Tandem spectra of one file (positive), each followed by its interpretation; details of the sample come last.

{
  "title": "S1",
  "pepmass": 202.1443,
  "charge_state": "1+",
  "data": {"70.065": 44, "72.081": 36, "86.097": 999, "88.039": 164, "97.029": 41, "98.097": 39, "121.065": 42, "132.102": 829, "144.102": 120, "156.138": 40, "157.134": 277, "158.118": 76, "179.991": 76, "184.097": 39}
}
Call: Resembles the [M+H]+ spectrum of a known compound (CCC(=O)NC(CC(C)C)C(=O)O, m/z 188.1281); the precursor differs by +CH2. (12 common, 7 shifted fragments) So [M+H]+ of C10H19NO3. Treat the relationship as a lead only. Observed at 30 s.
Peak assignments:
- 158.118 C8H16NO2+ loss of C2H4O
- 156.138 C9H18NO+ loss of CH2O2
- 144.102 C7H14NO2+ loss of C3H6O
- 132.102 C6H14NO2+ loss of C4H6O
- 98.097 C6H12N+
- 88.039 C3H6NO2+
- 86.097 C5H12N+

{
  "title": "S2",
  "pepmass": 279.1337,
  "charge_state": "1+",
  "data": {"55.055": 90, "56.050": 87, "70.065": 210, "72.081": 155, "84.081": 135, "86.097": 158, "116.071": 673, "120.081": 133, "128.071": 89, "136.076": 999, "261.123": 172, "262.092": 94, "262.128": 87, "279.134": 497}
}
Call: C14H19N2O4+; most likely C14H18N2O4 as [M+H]+. No structure assigned. Likely class: Carboxylic acids and derivatives. Observed at 50 s.
Structure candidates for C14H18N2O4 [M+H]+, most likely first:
- tyrosyl-proline, NC(Cc1ccc(O)cc1)C(=O)N1CCCC1C(=O)O: 30%
- other: 70%
Peak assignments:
- 279.134 precursor
- 261.123 C14H17N2O3+ loss of H2O
- 136.076 C8H10NO+
- 128.071 C6H10NO2+
- 120.081 C8H10N+
- 116.071 C5H10NO2+
- 86.097 C5H12N+
- 84.081 C5H10N+
- 72.081 C4H10N+
- 70.065 C4H8N+
- 56.050 C3H6N+
- 55.055 C4H7+

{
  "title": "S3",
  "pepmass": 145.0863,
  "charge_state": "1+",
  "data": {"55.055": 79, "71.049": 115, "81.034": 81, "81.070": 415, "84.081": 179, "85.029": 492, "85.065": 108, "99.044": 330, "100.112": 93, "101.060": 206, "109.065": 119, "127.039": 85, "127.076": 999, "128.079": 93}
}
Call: Formula only (level 4): C7H12O3, [M+H]+. Observed at 38 s.
Peak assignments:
- 127.076 C7H11O2+ loss of H2O
- 109.065 C7H9O+ loss of 2 H2O
- 101.060 C5H9O2+ loss of C2H4O
- 99.044 C5H7O2+ loss of C2H6O
- 85.065 C5H9O+ loss of C2H4O2
- 85.029 C4H5O2+ loss of C3H8O
- 81.070 C6H9+ loss of CH2O2 + H2O
- 81.034 C5H5O+ loss of C2H8O2
- 71.049 C4H7O+ loss of C3H6O2
- 55.055 C4H7+ loss of C3H6O3

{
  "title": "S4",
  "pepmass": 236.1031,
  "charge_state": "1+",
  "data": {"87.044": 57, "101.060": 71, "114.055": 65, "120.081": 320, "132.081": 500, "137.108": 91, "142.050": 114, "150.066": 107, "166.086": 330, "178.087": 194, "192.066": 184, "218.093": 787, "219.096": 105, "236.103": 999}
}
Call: Ion formula C11H14N3O3+; adduct and structure open. Observed at 61 s.
Peak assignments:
- 236.103 precursor
- 218.093 C11H12N3O2+ loss of H2O
- 192.066 C10H10NO3+ loss of CH4N2
- 178.087 C10H12NO2+ loss of CH2N2O
- 166.086 C9H12NO2+ loss of C2H2N2O
- 150.066 C7H8N3O+ loss of C4H6O2
- 142.050 C6H8NO3+ loss of C5H6N2
- 137.108 C8H13N2+ loss of C3HNO3
- 132.081 C9H10N+
- 120.081 C8H10N+
- 114.055 C5H8NO2+
- 101.060 C5H9O2+
- 87.044 C4H7O2+

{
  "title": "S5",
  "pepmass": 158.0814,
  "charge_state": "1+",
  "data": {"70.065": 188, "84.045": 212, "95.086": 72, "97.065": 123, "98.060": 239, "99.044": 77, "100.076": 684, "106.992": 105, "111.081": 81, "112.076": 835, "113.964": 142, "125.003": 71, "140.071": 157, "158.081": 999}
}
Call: C7H12NO3+; most likely C7H11NO3 as [M+H]+. No structure assigned. Observed at 33 s.
Structure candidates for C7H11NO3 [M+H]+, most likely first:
- 1-ethyl-5-oxopyrrolidine-2-carboxylic acid, CCN1C(=O)CCC1C(=O)O: 16%
- N-acetylproline, CC(=O)N1CCCC1C(=O)O: 3%
- other: 81%
Peak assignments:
- 158.081 precursor
- 140.071 C7H10NO2+ loss of H2O
- 112.076 C6H10NO+ loss of CH2O2
- 100.076 C5H10NO+ loss of C2H2O2
- 99.044 C5H7O2+ loss of C2H5NO
- 98.060 C5H8NO+ loss of C2H4O2
- 97.065 C6H9O+ loss of CH3NO2
- 84.045 C4H6NO+ loss of C3H6O2
- 70.065 C4H8N+ loss of C3H4O3

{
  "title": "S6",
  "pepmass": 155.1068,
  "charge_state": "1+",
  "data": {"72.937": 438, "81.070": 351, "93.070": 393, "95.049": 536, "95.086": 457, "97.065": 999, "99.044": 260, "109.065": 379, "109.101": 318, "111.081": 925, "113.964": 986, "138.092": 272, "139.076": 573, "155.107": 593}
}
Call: C9H15O2+; most likely C9H14O2 as [M+H]+. No structure assigned. Observed at 59 s.
Structure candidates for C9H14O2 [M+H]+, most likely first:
- 4-methyloct-3-ene-2,7-dione, CC(=O)C=C(C)CCC(C)=O: 6%
- 3-methyloct-3-ene-2,7-dione, CC(=O)CCC=C(C)C(C)=O: 6%
- other: 88%
Peak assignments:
- 155.107 precursor
- 139.076 C8H11O2+ loss of CH4
- 111.081 C7H11O+ loss of C2H4O
- 109.101 C8H13+ loss of CH2O2
- 109.065 C7H9O+ loss of C2H6O
- 99.044 C5H7O2+ loss of C4H8
- 97.065 C6H9O+ loss of C3H6O
- 95.086 C7H11+ loss of C2H4O2
- 95.049 C6H7O+ loss of C3H8O
- 93.070 C7H9+ loss of C2H6O2
- 81.070 C6H9+ loss of C3H6O2

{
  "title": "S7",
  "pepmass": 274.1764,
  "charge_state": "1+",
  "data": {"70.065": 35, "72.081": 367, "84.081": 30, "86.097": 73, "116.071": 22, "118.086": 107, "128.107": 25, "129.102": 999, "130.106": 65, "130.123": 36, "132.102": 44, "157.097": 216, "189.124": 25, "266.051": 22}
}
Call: C12H24N3O4+; most likely C12H23N3O4 as [M+H]+. No structure assigned. Observed at 47 s.
Structure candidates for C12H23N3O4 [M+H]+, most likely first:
- Gly-Val-Val, CC(C)C(NC(=O)C(NC(=O)CN)C(C)C)C(=O)O: 45%
- Val-Gly-Val, CC(C)C(N)C(=O)NCC(=O)NC(C(=O)O)C(C)C: 5%
- other: 50%
Peak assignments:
- 157.097 C7H13N2O2+
- 132.102 C6H14NO2+
- 129.102 C6H13N2O+
- 118.086 C5H12NO2+
- 86.097 C5H12N+
- 72.081 C4H10N+

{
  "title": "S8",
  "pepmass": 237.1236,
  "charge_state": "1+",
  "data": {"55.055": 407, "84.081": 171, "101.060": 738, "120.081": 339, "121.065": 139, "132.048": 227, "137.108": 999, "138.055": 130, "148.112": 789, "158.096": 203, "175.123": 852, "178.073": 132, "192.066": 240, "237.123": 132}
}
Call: Ion formula C12H17N2O3+; adduct and structure open. Observed at 46 s.
Peak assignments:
- 237.123 precursor
- 192.066 C10H10NO3+ loss of C2H7N
- 175.123 C11H15N2+ loss of CH2O3
- 158.096 C11H12N+ loss of CH5NO3
- 148.112 C10H14N+ loss of C2H3NO3
- 138.055 C7H8NO2+ loss of C5H9NO
- 137.108 C8H13N2+
- 121.065 C8H9O+
- 120.081 C8H10N+
- 101.060 C5H9O2+
- 84.081 C5H10N+
- 55.055 C4H7+

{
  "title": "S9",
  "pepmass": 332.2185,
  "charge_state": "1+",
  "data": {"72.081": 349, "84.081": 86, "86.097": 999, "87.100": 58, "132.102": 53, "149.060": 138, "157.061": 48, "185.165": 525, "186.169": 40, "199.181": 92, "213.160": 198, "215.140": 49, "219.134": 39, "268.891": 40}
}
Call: C15H30N3O5+; most likely C15H29N3O5 as [M+H]+. No structure assigned. Observed at 44 s.
Structure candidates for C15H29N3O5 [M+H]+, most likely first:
- Leu-Val-Thr, CC(C)CC(N)C(=O)NC(C(=O)NC(C(=O)O)C(C)O)C(C)C: 9%
- Ile-Val-Thr, CCC(C)C(N)C(=O)NC(C(=O)NC(C(=O)O)C(C)O)C(C)C: 3%
- other: 88%
Peak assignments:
- 215.140 C10H19N2O3+
- 213.160 C11H21N2O2+
- 199.181 C11H23N2O+
- 185.165 C10H21N2O+
- 157.061 C6H9N2O3+
- 149.060 C9H9O2+
- 132.102 C6H14NO2+
- 86.097 C5H12N+
- 84.081 C5H10N+
- 72.081 C4H10N+

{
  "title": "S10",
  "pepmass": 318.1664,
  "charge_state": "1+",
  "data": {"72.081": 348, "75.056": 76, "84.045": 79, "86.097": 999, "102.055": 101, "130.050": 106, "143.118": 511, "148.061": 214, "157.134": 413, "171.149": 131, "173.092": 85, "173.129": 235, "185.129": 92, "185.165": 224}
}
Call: C13H24N3O6+; most likely C13H23N3O6 as [M+H]+. No structure assigned. Likely class: Polypeptides. Observed at 29 s.
Peak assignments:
- 185.165 C10H21N2O+
- 185.129 C9H17N2O2+
- 173.129 C8H17N2O2+
- 173.092 C7H13N2O3+
- 171.149 C9H19N2O+
- 157.134 C8H17N2O+
- 148.061 C5H10NO4+
- 143.118 C7H15N2O+
- 130.050 C5H8NO3+
- 102.055 C4H8NO2+
- 86.097 C5H12N+
- 84.045 C4H6NO+
- 75.056 C2H7N2O+
- 72.081 C4H10N+

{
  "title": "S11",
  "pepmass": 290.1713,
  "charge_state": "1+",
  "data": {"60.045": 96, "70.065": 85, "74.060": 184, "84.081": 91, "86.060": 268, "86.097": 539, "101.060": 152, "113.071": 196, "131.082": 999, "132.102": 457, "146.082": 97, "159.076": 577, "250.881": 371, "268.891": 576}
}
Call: C12H24N3O5+; most likely C12H23N3O5 as [M+H]+. No structure assigned. Observed at 47 s.
Peak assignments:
- 159.076 C6H11N2O3+
- 146.082 C6H12NO3+
- 132.102 C6H14NO2+
- 131.082 C5H11N2O2+
- 113.071 C5H9N2O+
- 101.060 C5H9O2+
- 86.097 C5H12N+
- 86.060 C4H8NO+
- 84.081 C5H10N+
- 74.060 C3H8NO+
- 70.065 C4H8N+
- 60.045 C2H6NO+

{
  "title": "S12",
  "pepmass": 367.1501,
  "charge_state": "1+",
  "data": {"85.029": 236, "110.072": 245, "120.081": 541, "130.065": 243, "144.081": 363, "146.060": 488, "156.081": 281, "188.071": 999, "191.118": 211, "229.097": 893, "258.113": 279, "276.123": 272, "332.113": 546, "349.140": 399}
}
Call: C17H23N2O7+; most likely C17H22N2O7 as [M+H]+. No structure assigned. Observed at 54 s.
Structure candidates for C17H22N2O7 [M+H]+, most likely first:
- 1-beta-D-Glucopyranosyl-L-tryptophan, NC(Cc1cn(C2OC(CO)C(O)C(O)C2O)c2ccccc12)C(=O)O: 9%
- Tryptophan 2-C-mannoside, NC(Cc1c(C2OC(CO)C(O)C(O)C2O)[nH]c2ccccc12)C(=O)O: 6%
- other: 85%
Peak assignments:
- 349.140 C17H21N2O6+ loss of H2O
- 332.113 C17H18NO6+ loss of H2O + NH3
- 276.123 C15H18NO4+ loss of C2H5NO3
- 258.113 C15H16NO3+
- 229.097 C13H13N2O2+
- 191.118 C11H15N2O+
- 188.071 C11H10NO2+
- 156.081 C11H10N+
- 146.060 C9H8NO+
- 144.081 C10H10N+
- 130.065 C9H8N+
- 120.081 C8H10N+
- 85.029 C4H5O2+

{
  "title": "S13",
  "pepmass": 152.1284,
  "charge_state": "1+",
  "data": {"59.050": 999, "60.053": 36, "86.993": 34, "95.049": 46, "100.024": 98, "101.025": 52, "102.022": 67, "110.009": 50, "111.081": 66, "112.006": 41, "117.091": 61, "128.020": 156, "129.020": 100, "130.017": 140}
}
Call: C6H18NO3+; most likely C6H14O3 as [M+NH4]+. No structure assigned. Likely class: Organooxygen compounds. Observed at 40 s.
Structure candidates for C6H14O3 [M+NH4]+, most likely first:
- poly(propylene glycol) macromolecule, CC(O)COC(C)CO: 11%
- 1,1'-oxydi-2-propanol, CC(O)COCC(C)O: 7%
- other: 82%
Peak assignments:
- 117.091 C6H13O2+ loss of H2O + NH3
- 59.050 C3H7O+ loss of C3H11NO2

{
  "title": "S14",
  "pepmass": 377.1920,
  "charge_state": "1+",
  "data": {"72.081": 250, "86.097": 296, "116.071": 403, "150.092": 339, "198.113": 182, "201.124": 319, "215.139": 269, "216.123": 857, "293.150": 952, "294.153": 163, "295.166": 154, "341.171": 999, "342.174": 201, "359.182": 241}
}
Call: C16H29N2O8+; most likely C16H28N2O8 as [M+H]+. No structure assigned. Likely class: Carboxylic acids and derivatives. Observed at 35 s.
Peak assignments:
- 359.182 C16H27N2O7+ loss of H2O
- 341.171 C16H25N2O6+ loss of 2 H2O
- 295.166 C15H23N2O4+ loss of CH6O4
- 293.150 C15H21N2O4+ loss of CH8O4
- 216.123 C10H18NO4+
- 215.139 C10H19N2O3+
- 201.124 C9H17N2O3+
- 198.113 C10H16NO3+
- 150.092 C9H12NO+
- 116.071 C5H10NO2+
- 86.097 C5H12N+
- 72.081 C4H10N+

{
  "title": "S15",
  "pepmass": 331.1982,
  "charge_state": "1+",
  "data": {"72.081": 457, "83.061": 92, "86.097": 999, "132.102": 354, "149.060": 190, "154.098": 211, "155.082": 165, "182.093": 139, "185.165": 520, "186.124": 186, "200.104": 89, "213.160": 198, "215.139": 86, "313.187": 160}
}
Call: C14H27N4O5+; most likely C14H26N4O5 as [M+H]+. No structure assigned. Observed at 51 s.
Structure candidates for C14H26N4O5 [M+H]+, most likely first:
- Gln-Ala-Ile, CCC(C)C(NC(=O)C(C)NC(=O)C(N)CCC(N)=O)C(=O)O: 6%
- Gln-Ala-Leu, CC(C)CC(NC(=O)C(C)NC(=O)C(N)CCC(N)=O)C(=O)O: 5%
- other: 89%
Peak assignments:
- 313.187 C14H25N4O4+ loss of H2O
- 215.139 C10H19N2O3+
- 213.160 C11H21N2O2+
- 200.104 C8H14N3O3+
- 186.124 C8H16N3O2+
- 185.165 C10H21N2O+
- 182.093 C8H12N3O2+
- 155.082 C7H11N2O2+
- 154.098 C7H12N3O+
- 149.060 C9H9O2+
- 132.102 C6H14NO2+
- 86.097 C5H12N+
- 83.061 C4H7N2+
- 72.081 C4H10N+

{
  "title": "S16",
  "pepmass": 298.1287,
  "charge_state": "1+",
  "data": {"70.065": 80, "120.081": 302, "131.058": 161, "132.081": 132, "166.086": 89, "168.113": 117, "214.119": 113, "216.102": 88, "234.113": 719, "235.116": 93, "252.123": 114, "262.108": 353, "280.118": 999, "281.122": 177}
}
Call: C14H20NO6+; most likely C14H19NO6 as [M+H]+. No structure assigned. Likely class: Carboxylic acids and derivatives. Observed at 43 s.
Structure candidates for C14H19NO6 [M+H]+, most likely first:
- O=C(O)C(Cc1ccccc1)NCC1(O)OCC(O)C1O: 24%
- O=C(O)C(Cc1ccccc1)NCC(=O)C(O)C(O)CO: 19%
- other: 57%
Peak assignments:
- 280.118 C14H18NO5+ loss of H2O
- 262.108 C14H16NO4+ loss of 2 H2O
- 252.123 C13H18NO4+ loss of CH2O2
- 234.113 C13H16NO3+ loss of CH2O2 + H2O
- 216.102 C13H14NO2+ loss of CH6O4
- 166.086 C9H12NO2+
- 132.081 C9H10N+
- 120.081 C8H10N+
- 70.065 C4H8N+

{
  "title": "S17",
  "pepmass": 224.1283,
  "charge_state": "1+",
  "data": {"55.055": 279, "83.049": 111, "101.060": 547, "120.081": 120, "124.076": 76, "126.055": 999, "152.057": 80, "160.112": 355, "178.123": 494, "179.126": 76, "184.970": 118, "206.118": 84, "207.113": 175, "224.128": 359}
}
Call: Ion formula C12H18NO3+; adduct and structure open. Observed at 49 s.
Peak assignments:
- 224.128 precursor
- 206.118 C12H16NO2+ loss of H2O
- 178.123 C11H16NO+ loss of CH2O2
- 160.112 C11H14N+ loss of CH2O2 + H2O
- 126.055 C6H8NO2+ loss of C6H10O
- 124.076 C7H10NO+
- 120.081 C8H10N+
- 101.060 C5H9O2+
- 83.049 C5H7O+
- 55.055 C4H7+

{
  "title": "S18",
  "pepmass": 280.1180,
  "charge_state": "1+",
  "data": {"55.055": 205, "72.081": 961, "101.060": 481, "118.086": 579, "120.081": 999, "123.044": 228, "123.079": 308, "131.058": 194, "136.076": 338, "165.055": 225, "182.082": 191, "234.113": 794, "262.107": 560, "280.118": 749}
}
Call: Ion formula C14H18NO5+; adduct and structure open. Likely class: Carboxylic acids and derivatives. Observed at 33 s.
Peak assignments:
- 280.118 precursor
- 262.107 C14H16NO4+ loss of H2O
- 234.113 C13H16NO3+ loss of CH2O2
- 182.082 C9H12NO3+ loss of C5H6O2
- 165.055 C9H9O3+
- 136.076 C8H10NO+
- 123.044 C7H7O2+
- 120.081 C8H10N+
- 118.086 C5H12NO2+
- 101.060 C5H9O2+
- 72.081 C4H10N+
- 55.055 C4H7+

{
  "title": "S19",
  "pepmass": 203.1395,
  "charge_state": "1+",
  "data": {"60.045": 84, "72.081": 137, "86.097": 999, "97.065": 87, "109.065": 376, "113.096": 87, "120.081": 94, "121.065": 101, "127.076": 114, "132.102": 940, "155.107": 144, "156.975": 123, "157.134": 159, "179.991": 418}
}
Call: C9H19N2O3+; most likely C9H18N2O3 as [M+H]+. No structure assigned. Observed at 41 s.
Structure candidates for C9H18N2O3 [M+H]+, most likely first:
- Ala-Leu, CC(C)CC(NC(=O)C(C)N)C(=O)O: 46%
- Ala-Ile, CCC(C)C(NC(=O)C(C)N)C(=O)O: 10%
- other: 44%
Peak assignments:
- 157.134 C8H17N2O+ loss of CH2O2
- 132.102 C6H14NO2+ loss of C3H5NO
- 127.076 C7H11O2+ loss of C2H8N2O
- 121.065 C8H9O+ loss of CH10N2O2
- 120.081 C8H10N+ loss of CH9NO3
- 113.096 C7H13O+ loss of C2H6N2O2
- 109.065 C7H9O+ loss of C2H10N2O2
- 97.065 C6H9O+
- 86.097 C5H12N+
- 72.081 C4H10N+
- 60.045 C2H6NO+

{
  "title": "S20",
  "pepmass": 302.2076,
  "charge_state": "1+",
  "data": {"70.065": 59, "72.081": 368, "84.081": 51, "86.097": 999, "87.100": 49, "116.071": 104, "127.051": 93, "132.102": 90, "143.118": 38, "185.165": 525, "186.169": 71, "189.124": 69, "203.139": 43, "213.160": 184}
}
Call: C14H28N3O4+; most likely C14H27N3O4 as [M+H]+. No structure assigned. Likely class: Polypeptides. Observed at 44 s.
Structure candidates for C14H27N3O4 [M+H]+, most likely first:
- Ile-Val-Ala, CCC(C)C(N)C(=O)NC(C(=O)NC(C)C(=O)O)C(C)C: 6%
- Val-Ile-Ala, CCC(C)C(NC(=O)C(N)C(C)C)C(=O)NC(C)C(=O)O: 4%
- other: 90%
Peak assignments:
- 213.160 C11H21N2O2+ loss of C3H7NO2
- 203.139 C9H19N2O3+ loss of C5H9NO
- 189.124 C8H17N2O3+
- 185.165 C10H21N2O+
- 132.102 C6H14NO2+
- 127.051 C5H7N2O2+
- 116.071 C5H10NO2+
- 86.097 C5H12N+
- 84.081 C5H10N+
- 72.081 C4H10N+
- 70.065 C4H8N+

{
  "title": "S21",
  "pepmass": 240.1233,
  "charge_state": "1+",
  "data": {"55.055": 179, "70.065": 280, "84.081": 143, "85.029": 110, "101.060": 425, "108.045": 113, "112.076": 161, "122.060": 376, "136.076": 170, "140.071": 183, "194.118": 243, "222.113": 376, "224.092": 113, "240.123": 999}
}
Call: C12H18NO4+; most likely C12H17NO4 as [M+H]+. No structure assigned. Observed at 30 s.
Peak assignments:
- 240.123 precursor
- 224.092 C11H14NO4+ loss of CH4
- 222.113 C12H16NO3+ loss of H2O
- 194.118 C11H16NO2+ loss of CH2O2
- 140.071 C7H10NO2+
- 136.076 C8H10NO+
- 122.060 C7H8NO+
- 112.076 C6H10NO+
- 108.045 C6H6NO+
- 101.060 C5H9O2+
- 85.029 C4H5O2+
- 84.081 C5H10N+
- 70.065 C4H8N+
- 55.055 C4H7+

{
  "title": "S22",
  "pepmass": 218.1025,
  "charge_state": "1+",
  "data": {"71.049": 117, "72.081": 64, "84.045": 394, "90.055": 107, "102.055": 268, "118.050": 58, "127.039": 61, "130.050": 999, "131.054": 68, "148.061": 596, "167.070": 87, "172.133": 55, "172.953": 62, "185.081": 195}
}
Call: C9H16NO5+; most likely C9H15NO5 as [M+H]+. No structure assigned. Likely class: Carboxylic acids and derivatives. Observed at 45 s.
Structure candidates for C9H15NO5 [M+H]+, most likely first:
- 2-(butanoylamino)pentanedioic acid, CCCC(=O)NC(CCC(=O)O)C(=O)O: 41%
- other: 59%
Peak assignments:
- 148.061 C5H10NO4+ loss of C4H6O
- 130.050 C5H8NO3+ loss of C4H8O2
- 127.039 C6H7O3+ loss of C3H9NO2
- 118.050 C4H8NO3+
- 102.055 C4H8NO2+
- 90.055 C3H8NO2+
- 84.045 C4H6NO+
- 72.081 C4H10N+
- 71.049 C4H7O+

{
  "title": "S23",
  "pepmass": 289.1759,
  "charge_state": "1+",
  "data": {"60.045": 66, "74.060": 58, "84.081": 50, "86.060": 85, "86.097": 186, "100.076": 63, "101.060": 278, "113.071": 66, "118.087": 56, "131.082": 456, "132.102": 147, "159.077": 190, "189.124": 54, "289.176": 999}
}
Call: Ion formula C13H25N2O5+; adduct and structure open. Likely class: Carboxylic acids and derivatives. Observed at 50 s.
Peak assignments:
- 289.176 precursor
- 189.124 C8H17N2O3+
- 159.077 C6H11N2O3+
- 132.102 C6H14NO2+
- 131.082 C5H11N2O2+
- 118.087 C5H12NO2+
- 113.071 C5H9N2O+
- 101.060 C5H9O2+
- 100.076 C5H10NO+
- 86.097 C5H12N+
- 86.060 C4H8NO+
- 84.081 C5H10N+
- 74.060 C3H8NO+
- 60.045 C2H6NO+

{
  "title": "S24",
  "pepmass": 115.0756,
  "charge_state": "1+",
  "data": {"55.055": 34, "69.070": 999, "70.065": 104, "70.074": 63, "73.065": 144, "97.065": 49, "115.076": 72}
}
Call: Neutral formula C6H10O2 ([M+H]+); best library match Gamma-Caprolactone, SMILES CCC1CCC(=O)O1. Regioisomers cannot be ruled out by MS2. (Lactones). Observed at 47 s.
Peak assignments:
- 115.076 precursor
- 97.065 C6H9O+ loss of H2O
- 73.065 C4H9O+ loss of C2H2O
- 69.070 C5H9+ loss of CH2O2
- 55.055 C4H7+ loss of C2H4O2

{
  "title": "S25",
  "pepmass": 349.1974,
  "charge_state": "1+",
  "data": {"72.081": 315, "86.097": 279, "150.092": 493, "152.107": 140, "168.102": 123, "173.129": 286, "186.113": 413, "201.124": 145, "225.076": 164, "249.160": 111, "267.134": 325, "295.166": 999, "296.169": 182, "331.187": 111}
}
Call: C15H29N2O7+; most likely C15H28N2O7 as [M+H]+. No structure assigned. Likely class: Carboxylic acids and derivatives. Observed at 33 s.
Peak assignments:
- 331.187 C15H27N2O6+ loss of H2O
- 295.166 C15H23N2O4+ loss of 3 H2O
- 267.134 C13H19N2O4+ loss of C2H10O3
- 249.160 C14H21N2O2+
- 201.124 C9H17N2O3+
- 186.113 C9H16NO3+
- 173.129 C8H17N2O2+
- 168.102 C9H14NO2+
- 152.107 C9H14NO+
- 150.092 C9H12NO+
- 86.097 C5H12N+
- 72.081 C4H10N+

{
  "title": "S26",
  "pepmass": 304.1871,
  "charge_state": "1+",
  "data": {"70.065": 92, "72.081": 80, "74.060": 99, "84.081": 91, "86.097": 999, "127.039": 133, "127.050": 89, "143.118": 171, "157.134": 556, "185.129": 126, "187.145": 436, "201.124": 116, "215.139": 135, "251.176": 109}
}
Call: C13H26N3O5+; most likely C13H25N3O5 as [M+H]+. No structure assigned. Likely class: Polypeptides. Observed at 35 s.
Structure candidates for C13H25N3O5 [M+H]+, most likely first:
- Ile-Ala-Thr, CCC(C)C(N)C(=O)NC(C)C(=O)NC(C(=O)O)C(C)O: 24%
- Leu-Ala-Thr, CC(C)CC(N)C(=O)NC(C)C(=O)NC(C(=O)O)C(C)O: 6%
- other: 70%
Peak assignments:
- 215.139 C10H19N2O3+ loss of C3H7NO2
- 201.124 C9H17N2O3+
- 187.145 C9H19N2O2+
- 185.129 C9H17N2O2+
- 157.134 C8H17N2O+
- 143.118 C7H15N2O+
- 127.050 C5H7N2O2+
- 127.039 C6H7O3+
- 86.097 C5H12N+
- 84.081 C5H10N+
- 74.060 C3H8NO+
- 72.081 C4H10N+
- 70.065 C4H8N+

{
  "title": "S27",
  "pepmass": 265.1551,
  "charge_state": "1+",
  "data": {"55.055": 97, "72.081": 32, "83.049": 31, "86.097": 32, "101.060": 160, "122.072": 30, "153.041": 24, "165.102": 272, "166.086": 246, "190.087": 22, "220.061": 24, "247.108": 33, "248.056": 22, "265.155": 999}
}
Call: Ion formula C14H21N2O3+; adduct and structure open. Observed at 40 s.
Peak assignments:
- 265.155 precursor
- 190.087 C11H12NO2+ loss of C3H9NO
- 166.086 C9H12NO2+ loss of C5H9NO
- 165.102 C9H13N2O+
- 101.060 C5H9O2+
- 86.097 C5H12N+
- 83.049 C5H7O+
- 72.081 C4H10N+
- 55.055 C4H7+

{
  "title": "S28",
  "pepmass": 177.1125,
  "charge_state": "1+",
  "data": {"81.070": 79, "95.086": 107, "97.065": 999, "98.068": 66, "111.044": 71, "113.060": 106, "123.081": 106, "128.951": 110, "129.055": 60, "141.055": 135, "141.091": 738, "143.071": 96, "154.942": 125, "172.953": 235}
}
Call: C8H17O4+; most likely C8H16O4 as [M+H]+. No structure assigned. Observed at 51 s.
Peak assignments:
- 143.071 C7H11O3+ loss of CH6O
- 141.091 C8H13O2+ loss of 2 H2O
- 129.055 C6H9O3+ loss of C2H8O
- 123.081 C8H11O+ loss of 3 H2O
- 113.060 C6H9O2+ loss of C2H8O2
- 111.044 C6H7O2+ loss of C2H10O2
- 97.065 C6H9O+ loss of C2H8O3
- 95.086 C7H11+ loss of CH6O4
- 81.070 C6H9+ loss of C2H8O4

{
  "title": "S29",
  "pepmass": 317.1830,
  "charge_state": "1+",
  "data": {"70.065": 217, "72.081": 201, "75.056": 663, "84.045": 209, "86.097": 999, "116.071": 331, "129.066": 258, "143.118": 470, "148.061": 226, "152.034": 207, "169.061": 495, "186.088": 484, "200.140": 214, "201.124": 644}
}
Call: C13H25N4O5+; most likely C13H24N4O5 as [M+H]+. No structure assigned. Likely class: Carboxylic acids and derivatives. Observed at 38 s.
Peak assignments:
- 201.124 C9H17N2O3+
- 200.140 C9H18N3O2+
- 186.088 C7H12N3O3+
- 169.061 C7H9N2O3+
- 152.034 C7H6NO3+
- 148.061 C5H10NO4+
- 143.118 C7H15N2O+
- 129.066 C5H9N2O2+
- 116.071 C5H10NO2+
- 86.097 C5H12N+
- 84.045 C4H6NO+
- 75.056 C2H7N2O+
- 72.081 C4H10N+
- 70.065 C4H8N+

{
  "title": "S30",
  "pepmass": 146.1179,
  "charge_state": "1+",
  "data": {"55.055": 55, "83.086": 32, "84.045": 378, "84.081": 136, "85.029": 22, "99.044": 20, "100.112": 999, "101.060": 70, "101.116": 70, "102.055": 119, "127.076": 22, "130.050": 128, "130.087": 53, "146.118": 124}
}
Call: Level 3: related to the [M+H]+ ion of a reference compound, CC(O)CNC(C)C(=O)O, with +CH2 -O (-1.9793 Da). (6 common, 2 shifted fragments) Formula C7H15NO2, [M+H]+. The formula is firmer than the structure. Observed at 43 s.
Peak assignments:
- 146.118 precursor
- 130.087 C6H12NO2+ loss of CH4
- 102.055 C4H8NO2+ loss of C3H8
- 100.112 C6H14N+ loss of CH2O2
- 84.081 C5H10N+ loss of C2H6O2
- 84.045 C4H6NO+ loss of C3H10O

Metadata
Species: Homo sapiens
Instrument: Q Exactive
Study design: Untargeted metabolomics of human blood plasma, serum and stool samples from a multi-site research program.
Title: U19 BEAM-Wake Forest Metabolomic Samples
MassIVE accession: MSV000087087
